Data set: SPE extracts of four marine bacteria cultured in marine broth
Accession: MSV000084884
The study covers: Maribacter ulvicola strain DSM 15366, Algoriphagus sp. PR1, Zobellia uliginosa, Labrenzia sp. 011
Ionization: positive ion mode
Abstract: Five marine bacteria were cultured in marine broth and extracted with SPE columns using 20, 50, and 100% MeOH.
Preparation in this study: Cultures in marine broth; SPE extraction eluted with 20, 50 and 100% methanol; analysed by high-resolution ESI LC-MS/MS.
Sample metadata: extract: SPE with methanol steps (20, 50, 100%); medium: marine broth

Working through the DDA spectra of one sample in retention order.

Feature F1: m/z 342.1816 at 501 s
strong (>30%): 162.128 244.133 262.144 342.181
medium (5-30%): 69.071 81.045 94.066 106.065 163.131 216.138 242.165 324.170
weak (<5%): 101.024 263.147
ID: Ion formula probably C19H24N3O3+.
Fragment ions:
  69.071 = C5H9+
  81.045 = C4H5N2+
  94.066 = C6H8N+
  101.024 = C4H5O3+
  106.065 = C7H8N+
  162.128 = C11H16N+ (C8H8N2O3 lost)
  216.138 = C14H18NO+ (C5H6N2O2 lost)
  242.165 = C15H20N3+ (C4H4O3 lost)
  244.133 = C15H18NO2+ (C4H6N2O lost)
  262.144 = C15H20NO3+ (C4H4N2 lost)
  324.170 = C19H22N3O2+ (H2O lost)
  342.181 = C19H24N3O3+ precursor

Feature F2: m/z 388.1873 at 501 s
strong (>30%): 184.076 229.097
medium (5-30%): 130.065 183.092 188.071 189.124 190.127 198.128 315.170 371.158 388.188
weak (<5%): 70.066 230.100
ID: Ion C20H26N3O5+; neutral C20H25N3O5, RDBE 10; structure open.
Fragment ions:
  70.066 = C4H8N+
  130.065 = C9H8N+
  183.092 = C12H11N2+
  184.076 = C12H10NO+
  188.071 = C11H10NO2+
  189.124 = C8H17N2O3+ (C12H9NO2 lost)
  198.128 = C14H16N+ (C6H10N2O5 lost)
  229.097 = C13H13N2O2+ (C7H13NO3 lost)
  315.170 = C18H23N2O3+ (C2H3NO2 lost)
  371.158 = C20H23N2O5+ (NH3 lost)
  388.188 = C20H26N3O5+ precursor

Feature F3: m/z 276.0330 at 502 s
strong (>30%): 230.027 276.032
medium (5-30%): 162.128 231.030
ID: C13H10NO4S+; most likely C13H9NO4S as [M+H]+. No structure assigned.
Fragment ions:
  230.027 = C12H8NO2S+ (CH2O2 lost)
  276.032 = C13H10NO4S+ precursor
Chance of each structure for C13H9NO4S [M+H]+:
  O=C(O)Cc1csc(-c2cc3cc(O)ccc3o2)n1 (in silico), p=10%
  O=C(O)Cc1csc(-c2cc3c(O)cccc3o2)n1 (in silico), p=4%
  O=C(O)C1CSC(C2C(=O)c3ccccc3C2=O)=N1, p=3%
  none of these, p=83%
